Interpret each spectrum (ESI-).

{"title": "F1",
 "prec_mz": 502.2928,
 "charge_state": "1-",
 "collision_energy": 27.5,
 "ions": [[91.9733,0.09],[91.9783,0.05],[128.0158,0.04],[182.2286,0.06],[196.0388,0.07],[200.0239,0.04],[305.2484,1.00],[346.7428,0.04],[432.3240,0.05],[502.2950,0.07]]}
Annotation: [M-H]- of LPE 20:3, C25H46NO7P (rule-based lipid annotation). Retention 184 s.
Peak assignments: 196.0388 = C5H11NO5P-; 305.2484 = C20H33O2-; 502.2950 = C25H45NO7P- (precursor)

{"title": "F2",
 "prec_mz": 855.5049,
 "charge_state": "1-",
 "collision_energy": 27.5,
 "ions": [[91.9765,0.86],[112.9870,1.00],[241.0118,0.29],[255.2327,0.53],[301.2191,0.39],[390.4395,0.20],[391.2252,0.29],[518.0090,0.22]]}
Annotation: phosphatidylinositol; PI 16:0_20:5; C45H77O13P; [M-H]-. Retention 417 s.
Peak assignments: 241.0118 = C6H10O8P-; 255.2327 = C16H31O2-; 301.2191 = C20H29O2-; 391.2252 = C19H36O6P-

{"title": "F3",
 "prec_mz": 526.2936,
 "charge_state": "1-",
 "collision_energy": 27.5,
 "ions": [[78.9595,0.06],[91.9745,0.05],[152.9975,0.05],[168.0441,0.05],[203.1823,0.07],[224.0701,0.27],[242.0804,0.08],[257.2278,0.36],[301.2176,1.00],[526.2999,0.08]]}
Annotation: Composition C27H45NO7P-; not identified further. Likely class: Glycerophospholipids. (p = 0.99). Retention 130 s.
Peak assignments: 78.9595 = O3P-; 152.9975 = C3H6O5P-; 168.0441 = C4H11NO4P-; 203.1823 = C15H23-; 224.0701 = C7H15NO5P-; 242.0804 = C7H17NO6P-; 257.2278 = C19H29-; 301.2176 = C20H29O2-; 526.2999 = C27H45NO7P- (precursor)

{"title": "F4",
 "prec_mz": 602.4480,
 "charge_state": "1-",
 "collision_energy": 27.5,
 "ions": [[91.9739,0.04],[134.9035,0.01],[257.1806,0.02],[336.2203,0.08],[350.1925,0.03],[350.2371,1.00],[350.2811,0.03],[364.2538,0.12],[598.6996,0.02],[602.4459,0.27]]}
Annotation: Likely formula C33H65NO6S ([M-H]-, ion C33H64NO6S-). Likely class: Fatty Acyls. (p = 0.93). Retention 365 s.
Peak assignments: 336.2203 = C16H34NO4S-; 350.2371 = C17H36NO4S-; 364.2538 = C18H38NO4S-; 602.4459 = C33H64NO6S- (precursor)

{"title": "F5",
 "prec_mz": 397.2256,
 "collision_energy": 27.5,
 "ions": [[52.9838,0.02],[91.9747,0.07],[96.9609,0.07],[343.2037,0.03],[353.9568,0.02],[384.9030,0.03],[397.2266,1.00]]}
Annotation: No annotation. Retention 150 s.

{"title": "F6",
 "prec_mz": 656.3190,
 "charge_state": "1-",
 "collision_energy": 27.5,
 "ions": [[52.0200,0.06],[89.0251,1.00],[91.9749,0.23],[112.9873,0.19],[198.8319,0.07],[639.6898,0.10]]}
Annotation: Composition C30H52NNaO11P-; not identified further. Another ion of the same compound would help confirm this. (p = 0.95). Retention 153 s.
Peak assignments: 52.0200 = C3H2N-; 89.0251 = C3H5O3-; 112.9873 = C4HO4-

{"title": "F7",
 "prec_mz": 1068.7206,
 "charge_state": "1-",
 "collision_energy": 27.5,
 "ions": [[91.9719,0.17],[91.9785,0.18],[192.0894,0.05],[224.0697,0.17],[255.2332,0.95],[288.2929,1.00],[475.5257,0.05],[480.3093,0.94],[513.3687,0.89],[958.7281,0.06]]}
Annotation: Unassigned. Retention 194 s.

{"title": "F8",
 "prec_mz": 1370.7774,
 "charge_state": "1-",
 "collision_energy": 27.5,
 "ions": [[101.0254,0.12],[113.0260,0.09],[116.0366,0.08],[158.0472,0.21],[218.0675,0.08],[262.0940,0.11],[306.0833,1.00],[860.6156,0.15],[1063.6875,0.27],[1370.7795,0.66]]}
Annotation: Composition C65H116N3O27-; not identified further. Likely class: Sphingolipids. (p = 0.93). Retention 423 s.
Peak assignments: 101.0254 = C4H5O3-; 113.0260 = C5H5O3-; 116.0366 = C4H6NO3-; 158.0472 = C6H8NO4-; 218.0675 = C8H12NO6-; 262.0940 = C10H16NO7-; 306.0833 = C11H16NO9-; 1370.7795 = C65H116N3O27- (precursor)

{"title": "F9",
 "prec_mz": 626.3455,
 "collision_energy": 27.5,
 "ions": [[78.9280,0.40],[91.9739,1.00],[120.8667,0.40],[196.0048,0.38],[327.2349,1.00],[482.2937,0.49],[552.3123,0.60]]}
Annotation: Not annotated. Retention 153 s.

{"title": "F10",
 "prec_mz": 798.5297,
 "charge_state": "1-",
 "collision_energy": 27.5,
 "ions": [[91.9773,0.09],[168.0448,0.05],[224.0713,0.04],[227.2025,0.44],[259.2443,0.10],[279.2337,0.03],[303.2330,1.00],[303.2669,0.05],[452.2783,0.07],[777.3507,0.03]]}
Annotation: Likely formula C42H76NO8P ([M+HCOO]-, ion C43H77NO10P-). Likely class: Glycerophospholipids. (p = 0.95). Retention 437 s.
Peak assignments: 227.2025 = C14H27O2-; 259.2443 = C19H31-; 303.2330 = C20H31O2-; 452.2783 = C21H43NO7P-

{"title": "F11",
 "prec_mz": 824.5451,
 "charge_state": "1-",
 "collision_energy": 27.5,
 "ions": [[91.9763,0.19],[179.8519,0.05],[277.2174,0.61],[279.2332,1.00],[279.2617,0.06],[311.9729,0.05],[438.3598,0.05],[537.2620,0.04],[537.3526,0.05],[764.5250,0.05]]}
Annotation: Level 3: PC 18:2_18:3 | C44H78NO8P | [M+HCOO]-. Retention 434 s.
Peak assignments: 277.2174 = C18H29O2-; 279.2332 = C18H31O2-; 438.3598 = C26H48NO4-; 537.2620 = C28H42O8P-; 764.5250 = C43H75NO8P- (C2H4O2 lost)

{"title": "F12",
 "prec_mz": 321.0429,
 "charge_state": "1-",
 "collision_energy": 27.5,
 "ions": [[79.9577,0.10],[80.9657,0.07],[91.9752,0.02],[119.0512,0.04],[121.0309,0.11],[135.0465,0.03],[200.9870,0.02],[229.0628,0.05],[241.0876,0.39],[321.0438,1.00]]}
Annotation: Likely formula C15H14O6S ([M-H]-, ion C15H13O6S-). (p = 0.97). Retention 84 s.
Structure candidates for C15H14O6S [M-H]-, most likely first: 0.44 O=S(=O)(O)Oc1ccc(C2COc3cc(O)ccc3C2)cc1; 0.03 O=S(=O)(O)Oc1ccc2c(c1)OCC(c1ccc(O)cc1)C2 (in silico); 0.53 none of these
Peak assignments: 80.9657 = HO3S-; 119.0512 = C8H7O-; 121.0309 = C7H5O2-; 135.0465 = C8H7O2-; 200.9870 = C7H5O5S-; 241.0876 = C15H13O3- (SO3 lost); 321.0438 = C15H13O6S- (precursor)

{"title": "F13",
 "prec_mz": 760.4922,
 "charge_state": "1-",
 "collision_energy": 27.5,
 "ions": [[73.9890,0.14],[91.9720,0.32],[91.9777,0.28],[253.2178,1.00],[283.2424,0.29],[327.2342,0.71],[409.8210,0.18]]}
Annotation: [M-H]- of PE 38:7, C43H72NO8P. (p = 0.95). Retention 442 s.
Peak assignments: 73.9890 = CNO3-; 253.2178 = C16H29O2-; 283.2424 = C21H31-

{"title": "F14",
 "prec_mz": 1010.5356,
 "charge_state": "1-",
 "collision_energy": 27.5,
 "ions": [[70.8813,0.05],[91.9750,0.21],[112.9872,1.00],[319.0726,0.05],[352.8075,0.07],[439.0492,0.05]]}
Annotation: No annotation. Retention 441 s.

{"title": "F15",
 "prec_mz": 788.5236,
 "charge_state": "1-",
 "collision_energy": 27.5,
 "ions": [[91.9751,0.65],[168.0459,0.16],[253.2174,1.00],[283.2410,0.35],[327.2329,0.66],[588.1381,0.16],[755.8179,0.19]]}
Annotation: Likely formula C45H76NO8P ([M-H]-, ion C45H75NO8P-). Likely class: Glycerophospholipids. (p = 0.98). Retention 425 s.
Structure candidates for C45H76NO8P [M-H]-, most likely first: 0.30 CCC=CCC=CCC=CCC=CCC=CCC=CCCC(=O)OC(COC(=O)CCCCCCCC=CCCCCCC)COP(=O)(O)OCCN(C)C; 0.21 CCC=CCC=CCC=CCC=CCC=CCC=CCCC(=O)OCC(COP(=O)(O)OCCN(C)C)OC(=O)CCCCCCCC=CCCCCCC; 0.49 none of these
Peak assignments: 168.0459 = C11H6NO-; 253.2174 = C16H29O2-

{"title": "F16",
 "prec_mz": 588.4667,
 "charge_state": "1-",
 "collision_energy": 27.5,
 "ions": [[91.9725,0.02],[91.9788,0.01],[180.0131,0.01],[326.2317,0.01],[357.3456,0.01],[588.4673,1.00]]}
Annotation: Unknown. Retention 441 s.

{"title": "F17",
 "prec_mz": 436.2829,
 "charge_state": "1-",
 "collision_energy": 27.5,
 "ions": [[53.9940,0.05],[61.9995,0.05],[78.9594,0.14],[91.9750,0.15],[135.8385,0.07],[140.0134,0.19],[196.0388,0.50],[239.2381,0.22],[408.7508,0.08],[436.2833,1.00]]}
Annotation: Composition C21H43NO6P-; not identified further. Likely class: Glycerophospholipids. (p = 0.99). Retention 223 s.
Peak assignments: 78.9594 = O3P-; 196.0388 = C5H11NO5P-; 239.2381 = C16H31O-; 436.2833 = C21H43NO6P- (precursor)

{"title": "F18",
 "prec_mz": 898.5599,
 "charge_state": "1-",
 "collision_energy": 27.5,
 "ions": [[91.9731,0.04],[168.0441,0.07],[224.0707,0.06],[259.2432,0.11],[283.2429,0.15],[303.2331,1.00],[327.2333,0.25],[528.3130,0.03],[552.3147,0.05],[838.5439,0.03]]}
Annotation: Fragments are those of a phosphatidylcholine. Mass fits PC 20:4_22:6, C50H80NO8P, as [M+HCOO]-. Retention 425 s.
Peak assignments: 168.0441 = C4H11NO4P-; 259.2432 = C19H31-; 283.2429 = C21H31-; 303.2331 = C20H31O2-; 552.3147 = C29H47NO7P-

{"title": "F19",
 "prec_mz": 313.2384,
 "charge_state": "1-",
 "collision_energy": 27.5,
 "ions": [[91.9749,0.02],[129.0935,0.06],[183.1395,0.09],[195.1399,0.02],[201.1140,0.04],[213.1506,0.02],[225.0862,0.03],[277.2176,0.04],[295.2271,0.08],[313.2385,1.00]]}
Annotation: Likely formula C18H34O4 ([M-H]-, ion C18H33O4-). Likely class: Fatty Acyls. (p = 0.99). Retention 111 s.
Peak assignments: 129.0935 = C7H13O2-; 183.1395 = C11H19O2-; 195.1399 = C12H19O2-; 201.1140 = C10H17O4-; 213.1506 = C12H21O3-; 277.2176 = C18H29O2- (2 H2O lost); 295.2271 = C18H31O3- (H2O lost); 313.2385 = C18H33O4- (precursor)

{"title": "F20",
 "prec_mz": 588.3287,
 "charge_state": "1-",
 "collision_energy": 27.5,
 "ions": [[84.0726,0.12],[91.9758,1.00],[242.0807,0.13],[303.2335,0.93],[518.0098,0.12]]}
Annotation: Composition C27H52NNaO9P-; not identified further. Another ion of the same compound would help confirm this. (p = 0.95). Retention 187 s.

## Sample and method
Organism or sample type: Mus musculus
MS platform: Thermo Q Exactive Orbitrap
Medium: control diet
Material: blood plasma
Treatment: vehicle
Run details: chromatography: Reversed phase; Thermo Acclaim C30 (150 x 2.1mm,3um); sample source: Plasma; diet: ctrl
Data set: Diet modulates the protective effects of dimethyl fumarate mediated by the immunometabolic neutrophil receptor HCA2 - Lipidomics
